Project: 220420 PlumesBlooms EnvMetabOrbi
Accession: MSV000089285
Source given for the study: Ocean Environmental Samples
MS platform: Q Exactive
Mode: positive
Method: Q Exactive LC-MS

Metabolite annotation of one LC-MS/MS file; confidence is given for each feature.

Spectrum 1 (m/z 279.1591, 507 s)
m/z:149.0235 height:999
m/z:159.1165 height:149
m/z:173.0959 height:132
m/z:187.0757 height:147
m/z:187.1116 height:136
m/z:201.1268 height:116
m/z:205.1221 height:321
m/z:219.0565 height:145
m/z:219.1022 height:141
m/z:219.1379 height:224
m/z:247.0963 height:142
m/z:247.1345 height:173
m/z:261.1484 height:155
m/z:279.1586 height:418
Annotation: C16H23O4+; most likely C16H22O4 as [M+H]+. No structure assigned. (p = 0.89).
Peak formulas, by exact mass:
- 149.0235 C8H5O3+
- 159.1165 C12H15+
- 173.0959 C12H13O+
- 187.1116 C13H15O+
- 201.1268 C14H17O+
- 205.1221 C13H17O2+
- 219.1022 C13H15O3+
- 219.1379 C14H19O2+
- 261.1484 C16H21O3+
- 279.1586 precursor
Possible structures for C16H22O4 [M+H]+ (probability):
- Dibutyl phthalate, CCCCOC(=O)c1ccccc1C(=O)OCCCC, p=0.08
- COC(=O)CC=C(C)C1=C(C)CCC2C(C)C(=O)OC12, p=0.03
- other, p=0.89

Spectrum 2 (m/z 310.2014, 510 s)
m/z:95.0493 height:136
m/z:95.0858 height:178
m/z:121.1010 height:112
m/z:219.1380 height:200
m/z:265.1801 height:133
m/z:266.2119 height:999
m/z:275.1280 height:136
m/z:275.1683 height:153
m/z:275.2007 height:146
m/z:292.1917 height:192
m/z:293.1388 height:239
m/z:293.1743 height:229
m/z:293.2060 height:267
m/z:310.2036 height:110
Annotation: Ion formula C17H28NO4+; adduct and structure open. (p = 1.00).
Peak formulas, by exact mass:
- 95.0493 C6H7O+
- 95.0858 C7H11+
- 121.1010 C9H13+
- 219.1380 C14H19O2+
- 265.1801 C16H25O3+
- 266.2119 C16H28NO2+
- 292.1917 C17H26NO3+
- 293.1743 C17H25O4+
- 310.2036 precursor

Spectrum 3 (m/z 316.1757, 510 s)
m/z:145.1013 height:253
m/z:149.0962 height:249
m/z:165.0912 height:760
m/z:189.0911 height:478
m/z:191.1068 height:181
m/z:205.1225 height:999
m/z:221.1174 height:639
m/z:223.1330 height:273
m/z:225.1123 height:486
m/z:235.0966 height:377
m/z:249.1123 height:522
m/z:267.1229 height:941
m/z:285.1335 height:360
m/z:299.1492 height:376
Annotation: C15H26NO6+; most likely C15H22O6 as [M+NH4]+. No structure assigned. (p = 0.99).
Peak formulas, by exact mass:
- 145.1013 C11H13+
- 149.0962 C10H13O+
- 165.0912 C10H13O2+
- 189.0911 C12H13O2+
- 191.1068 C12H15O2+
- 205.1225 C13H17O2+
- 221.1174 C13H17O3+
- 223.1330 C13H19O3+
- 225.1123 C12H17O4+
- 235.0966 C13H15O4+
- 249.1123 C14H17O4+
- 267.1229 C14H19O5+
- 285.1335 C14H21O6+
- 299.1492 C15H23O6+

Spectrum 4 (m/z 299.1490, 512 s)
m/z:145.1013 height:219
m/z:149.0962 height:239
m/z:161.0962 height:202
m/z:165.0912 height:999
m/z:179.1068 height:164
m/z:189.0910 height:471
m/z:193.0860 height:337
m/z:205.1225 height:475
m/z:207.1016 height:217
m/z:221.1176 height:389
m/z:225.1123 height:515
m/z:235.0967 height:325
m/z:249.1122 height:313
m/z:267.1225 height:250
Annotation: C15H23O6+; most likely C15H22O6 as [M+H]+. No structure assigned. (p = 0.97).
Peak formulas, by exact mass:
- 145.1013 C11H13+
- 149.0962 C10H13O+
- 161.0962 C11H13O+
- 165.0912 C10H13O2+
- 179.1068 C11H15O2+
- 189.0910 C12H13O2+
- 193.0860 C11H13O3+
- 205.1225 C13H17O2+
- 207.1016 C12H15O3+
- 221.1176 C13H17O3+
- 225.1123 C12H17O4+
- 235.0967 C13H15O4+
- 249.1122 C14H17O4+
- 267.1225 C14H19O5+

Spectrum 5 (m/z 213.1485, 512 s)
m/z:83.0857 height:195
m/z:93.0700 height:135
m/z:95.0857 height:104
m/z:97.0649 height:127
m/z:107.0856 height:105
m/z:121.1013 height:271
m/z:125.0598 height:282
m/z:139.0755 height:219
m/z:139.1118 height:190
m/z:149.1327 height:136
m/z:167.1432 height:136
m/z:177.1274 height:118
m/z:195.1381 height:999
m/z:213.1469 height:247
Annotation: Ion formula C12H21O3+; adduct and structure open. (p = 1.00).
Peak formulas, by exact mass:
- 83.0857 C6H11+
- 93.0700 C7H9+
- 95.0857 C7H11+
- 97.0649 C6H9O+
- 107.0856 C8H11+
- 121.1013 C9H13+
- 125.0598 C7H9O2+
- 139.0755 C8H11O2+
- 139.1118 C9H15O+
- 149.1327 C11H17+
- 167.1432 C11H19O+
- 177.1274 C12H17O+
- 195.1381 C12H19O2+
- 213.1469 precursor

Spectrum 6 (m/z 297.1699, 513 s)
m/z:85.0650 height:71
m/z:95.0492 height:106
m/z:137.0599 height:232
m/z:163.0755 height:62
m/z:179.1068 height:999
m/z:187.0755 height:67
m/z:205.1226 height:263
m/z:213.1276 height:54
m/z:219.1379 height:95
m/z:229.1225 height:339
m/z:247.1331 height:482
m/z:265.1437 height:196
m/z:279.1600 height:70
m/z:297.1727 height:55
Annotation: C16H25O5+; most likely C16H24O5 as [M+H]+. No structure assigned. (p = 0.85).
Peak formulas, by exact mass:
- 85.0650 C5H9O+
- 95.0492 C6H7O+
- 137.0599 C8H9O2+
- 163.0755 C10H11O2+
- 179.1068 C11H15O2+
- 205.1226 C13H17O2+
- 213.1276 C15H17O+
- 219.1379 C14H19O2+
- 229.1225 C15H17O2+
- 247.1331 C15H19O3+
- 265.1437 C15H21O4+
- 279.1600 C16H23O4+
- 297.1727 precursor

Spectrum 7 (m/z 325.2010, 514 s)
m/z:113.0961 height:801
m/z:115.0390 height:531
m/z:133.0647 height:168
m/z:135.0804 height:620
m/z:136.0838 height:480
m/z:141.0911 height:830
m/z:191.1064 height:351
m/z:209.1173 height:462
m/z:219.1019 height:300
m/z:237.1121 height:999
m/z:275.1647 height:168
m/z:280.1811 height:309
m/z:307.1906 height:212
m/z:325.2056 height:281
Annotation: Ion formula C18H29O5+; adduct and structure open. (p = 0.91).
Peak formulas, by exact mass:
- 113.0961 C7H13O+
- 115.0390 C5H7O3+
- 133.0647 C9H9O+
- 135.0804 C9H11O+
- 141.0911 C8H13O2+
- 191.1064 C12H15O2+
- 209.1173 C12H17O3+
- 237.1121 C13H17O4+
- 275.1647 C17H23O3+
- 307.1906 C18H27O4+

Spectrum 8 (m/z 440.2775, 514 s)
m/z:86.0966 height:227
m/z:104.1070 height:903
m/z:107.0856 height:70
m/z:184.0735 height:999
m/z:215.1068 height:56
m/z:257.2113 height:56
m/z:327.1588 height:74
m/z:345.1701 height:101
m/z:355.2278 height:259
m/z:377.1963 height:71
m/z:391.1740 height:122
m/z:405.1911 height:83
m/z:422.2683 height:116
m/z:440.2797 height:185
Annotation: [M+H]+ of LPC 12:0, C20H42NO7P (rule-based lipid annotation).
Peak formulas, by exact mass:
- 86.0966 C5H12N+
- 104.1070 C5H14NO+
- 107.0856 C8H11+
- 184.0735 C5H15NO4P+
- 215.1068 C14H15O2+
- 257.2113 C15H29O3+
- 355.2278 C19H34NO3P+•
- 440.2797 precursor

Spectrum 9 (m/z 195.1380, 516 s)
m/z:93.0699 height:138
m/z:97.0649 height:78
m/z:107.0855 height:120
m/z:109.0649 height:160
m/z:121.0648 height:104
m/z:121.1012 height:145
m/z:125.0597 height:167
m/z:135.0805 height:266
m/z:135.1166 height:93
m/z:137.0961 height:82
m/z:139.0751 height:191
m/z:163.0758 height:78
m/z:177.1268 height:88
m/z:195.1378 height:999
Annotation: Ion formula C12H19O2+; adduct and structure open. (p = 1.00).
Peak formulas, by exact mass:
- 93.0699 C7H9+
- 97.0649 C6H9O+
- 107.0855 C8H11+
- 109.0649 C7H9O+
- 121.0648 C8H9O+
- 121.1012 C9H13+
- 125.0597 C7H9O2+
- 135.0805 C9H11O+
- 135.1166 C10H15+
- 137.0961 C9H13O+
- 139.0751 C8H11O2+
- 177.1268 C12H17O+
- 195.1378 precursor

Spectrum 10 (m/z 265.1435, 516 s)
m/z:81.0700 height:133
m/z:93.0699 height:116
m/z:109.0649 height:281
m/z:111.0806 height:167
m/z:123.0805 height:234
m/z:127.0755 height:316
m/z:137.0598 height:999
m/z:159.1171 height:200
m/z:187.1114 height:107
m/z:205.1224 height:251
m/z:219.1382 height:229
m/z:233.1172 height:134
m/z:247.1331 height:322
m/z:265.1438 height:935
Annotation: Ion formula C15H21O4+; adduct and structure open. (p = 1.00).
Peak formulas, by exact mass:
- 81.0700 C6H9+
- 93.0699 C7H9+
- 109.0649 C7H9O+
- 111.0806 C7H11O+
- 123.0805 C8H11O+
- 127.0755 C7H11O2+
- 137.0598 C8H9O2+
- 159.1171 C12H15+
- 187.1114 C13H15O+
- 205.1224 C13H17O2+
- 219.1382 C14H19O2+
- 233.1172 C14H17O3+
- 247.1331 C15H19O3+
- 265.1438 precursor

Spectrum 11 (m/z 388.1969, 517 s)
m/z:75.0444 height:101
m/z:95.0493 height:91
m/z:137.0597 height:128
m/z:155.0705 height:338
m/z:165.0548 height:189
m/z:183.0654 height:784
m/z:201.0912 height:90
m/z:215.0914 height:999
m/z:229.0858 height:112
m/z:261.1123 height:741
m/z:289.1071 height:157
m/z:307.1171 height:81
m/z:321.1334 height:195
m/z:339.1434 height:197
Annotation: C18H30NO8+; most likely C18H26O8 as [M+NH4]+. No structure assigned. (p = 0.98).
Peak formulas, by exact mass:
- 75.0444 C3H7O2+
- 95.0493 C6H7O+
- 137.0597 C8H9O2+
- 155.0705 C8H11O3+
- 165.0548 C9H9O3+
- 183.0654 C9H11O4+
- 201.0912 C13H13O2+
- 215.0914 C10H15O5+
- 261.1123 C15H17O4+
- 289.1071 C16H17O5+
- 307.1171 C16H19O6+
- 321.1334 C17H21O6+
- 339.1434 C17H23O7+

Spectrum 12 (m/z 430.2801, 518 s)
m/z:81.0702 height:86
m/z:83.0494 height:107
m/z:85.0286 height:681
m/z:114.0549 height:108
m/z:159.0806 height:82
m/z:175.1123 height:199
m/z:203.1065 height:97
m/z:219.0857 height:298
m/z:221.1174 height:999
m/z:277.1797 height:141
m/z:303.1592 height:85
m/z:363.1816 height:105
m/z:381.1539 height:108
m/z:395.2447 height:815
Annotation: Ion formula C22H40NO7+; adduct and structure open. (p = 0.91).
Peak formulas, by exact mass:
- 81.0702 C6H9+
- 83.0494 C5H7O+
- 85.0286 C4H5O2+
- 159.0806 C11H11O+
- 175.1123 C12H15O+
- 203.1065 C13H15O2+
- 219.0857 C9H15O6+
- 221.1174 C13H17O3+

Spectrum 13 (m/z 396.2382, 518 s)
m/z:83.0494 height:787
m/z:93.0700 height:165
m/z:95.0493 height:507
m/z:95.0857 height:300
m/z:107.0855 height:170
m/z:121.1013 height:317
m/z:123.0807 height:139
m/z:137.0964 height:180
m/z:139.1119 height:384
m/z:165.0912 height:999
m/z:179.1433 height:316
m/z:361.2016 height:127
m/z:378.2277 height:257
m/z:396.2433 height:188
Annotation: Ion formula C21H34NO6+; adduct and structure open. (p = 1.00).
Peak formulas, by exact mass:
- 83.0494 C5H7O+
- 93.0700 C7H9+
- 95.0493 C6H7O+
- 95.0857 C7H11+
- 107.0855 C8H11+
- 121.1013 C9H13+
- 123.0807 C8H11O+
- 137.0964 C9H13O+
- 139.1119 C9H15O+
- 165.0912 C10H13O2+
- 179.1433 C12H19O+
- 361.2016 C21H29O5+
- 378.2277 C21H32NO5+

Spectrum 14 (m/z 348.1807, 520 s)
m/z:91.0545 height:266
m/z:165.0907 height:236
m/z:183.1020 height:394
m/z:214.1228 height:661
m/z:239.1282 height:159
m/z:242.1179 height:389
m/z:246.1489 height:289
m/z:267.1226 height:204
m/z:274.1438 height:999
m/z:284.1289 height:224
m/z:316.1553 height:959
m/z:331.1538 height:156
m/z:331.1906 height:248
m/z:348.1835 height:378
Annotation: Ion formula C19H26NO5+; adduct and structure open. (p = 1.00).
Peak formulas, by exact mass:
- 91.0545 C7H7+
- 165.0907 C10H13O2+
- 183.1020 C10H15O3+
- 214.1228 C14H16NO+
- 239.1282 C13H19O4+
- 242.1179 C15H16NO2+
- 246.1489 C15H20NO2+
- 267.1226 C14H19O5+
- 274.1438 C16H20NO3+
- 284.1289 C17H18NO3+
- 316.1553 C18H22NO4+
- 331.1538 C19H23O5+
- 348.1835 precursor

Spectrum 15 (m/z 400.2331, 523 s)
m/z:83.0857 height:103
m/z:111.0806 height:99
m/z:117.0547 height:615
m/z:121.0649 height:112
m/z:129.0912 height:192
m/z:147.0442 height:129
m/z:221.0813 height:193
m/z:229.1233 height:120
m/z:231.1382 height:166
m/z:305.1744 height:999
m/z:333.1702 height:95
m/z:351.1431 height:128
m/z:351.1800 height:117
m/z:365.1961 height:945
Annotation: C20H34NO7+; most likely C20H30O7 as [M+NH4]+. No structure assigned. (p = 0.90).
Peak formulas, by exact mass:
- 83.0857 C6H11+
- 111.0806 C7H11O+
- 117.0547 C5H9O3+
- 121.0649 C8H9O+
- 129.0912 C7H13O2+
- 147.0442 C9H7O2+
- 305.1744 C18H25O4+
- 333.1702 C19H25O5+
- 351.1800 C19H27O6+
- 365.1961 C20H29O6+

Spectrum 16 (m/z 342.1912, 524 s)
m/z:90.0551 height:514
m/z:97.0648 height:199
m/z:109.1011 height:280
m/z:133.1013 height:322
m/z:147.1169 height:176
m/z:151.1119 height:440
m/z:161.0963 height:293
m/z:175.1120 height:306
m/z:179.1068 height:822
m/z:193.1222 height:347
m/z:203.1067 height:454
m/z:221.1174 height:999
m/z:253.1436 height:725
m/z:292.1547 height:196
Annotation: Ion formula C17H28NO6+; adduct and structure open. (p = 0.97).
Peak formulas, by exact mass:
- 90.0551 C3H8NO2+
- 97.0648 C6H9O+
- 109.1011 C8H13+
- 133.1013 C10H13+
- 147.1169 C11H15+
- 151.1119 C10H15O+
- 161.0963 C11H13O+
- 175.1120 C12H15O+
- 179.1068 C11H15O2+
- 193.1222 C12H17O2+
- 221.1174 C13H17O3+
- 253.1436 C14H21O4+
- 292.1547 C16H22NO4+

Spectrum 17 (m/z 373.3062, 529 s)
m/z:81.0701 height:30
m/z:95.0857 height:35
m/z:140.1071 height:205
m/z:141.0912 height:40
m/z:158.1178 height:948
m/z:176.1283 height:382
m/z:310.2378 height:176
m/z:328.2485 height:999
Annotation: Best ion formula, uncertain: C20H41N2O4+. (p = 0.71).
Peak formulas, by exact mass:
- 140.1071 C8H14NO+
- 141.0912 C8H13O2+
- 158.1178 C8H16NO2+
- 176.1283 C8H18NO3+
- 310.2378 C18H32NO3+
- 328.2485 C18H34NO4+

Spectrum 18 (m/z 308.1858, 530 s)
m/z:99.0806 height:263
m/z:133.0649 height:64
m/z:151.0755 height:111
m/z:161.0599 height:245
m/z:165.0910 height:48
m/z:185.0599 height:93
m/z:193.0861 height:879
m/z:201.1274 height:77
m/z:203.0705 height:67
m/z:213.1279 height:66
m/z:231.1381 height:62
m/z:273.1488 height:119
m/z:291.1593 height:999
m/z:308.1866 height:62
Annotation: C17H26NO4+; most likely C17H22O4 as [M+NH4]+. No structure assigned. (p = 0.99).
Peak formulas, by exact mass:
- 99.0806 C6H11O+
- 133.0649 C9H9O+
- 151.0755 C9H11O2+
- 161.0599 C10H9O2+
- 165.0910 C10H13O2+
- 193.0861 C11H13O3+
- 201.1274 C14H17O+
- 213.1279 C15H17O+
- 231.1381 C15H19O2+
- 273.1488 C17H21O3+
- 291.1593 C17H23O4+
- 308.1866 precursor

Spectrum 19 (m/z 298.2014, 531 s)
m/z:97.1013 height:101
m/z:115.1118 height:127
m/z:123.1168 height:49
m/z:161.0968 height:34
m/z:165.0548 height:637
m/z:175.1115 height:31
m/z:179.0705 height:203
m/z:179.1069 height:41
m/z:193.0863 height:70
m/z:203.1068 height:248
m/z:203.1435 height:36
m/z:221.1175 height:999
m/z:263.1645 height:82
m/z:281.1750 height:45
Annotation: C16H28NO4+; most likely C16H24O4 as [M+NH4]+. No structure assigned. (p = 0.93).
Peak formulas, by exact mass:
- 97.1013 C7H13+
- 115.1118 C7H15O+
- 123.1168 C9H15+
- 179.1069 C11H15O2+
- 203.1068 C13H15O2+
- 221.1175 C13H17O3+
- 263.1645 C16H23O3+
- 281.1750 C16H25O4+

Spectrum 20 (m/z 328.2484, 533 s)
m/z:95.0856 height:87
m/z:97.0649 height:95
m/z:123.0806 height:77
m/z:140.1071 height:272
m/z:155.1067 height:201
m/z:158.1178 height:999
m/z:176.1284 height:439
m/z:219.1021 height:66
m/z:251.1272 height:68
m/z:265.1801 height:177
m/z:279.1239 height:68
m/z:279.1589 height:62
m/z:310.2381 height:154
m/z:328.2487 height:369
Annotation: Ion formula C18H34NO4+; adduct and structure open. (p = 1.00).
Peak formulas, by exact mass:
- 95.0856 C7H11+
- 97.0649 C6H9O+
- 123.0806 C8H11O+
- 140.1071 C8H14NO+
- 155.1067 C9H15O2+
- 158.1178 C8H16NO2+
- 176.1284 C8H18NO3+
- 265.1801 C16H25O3+
- 310.2381 C18H32NO3+
- 328.2487 precursor
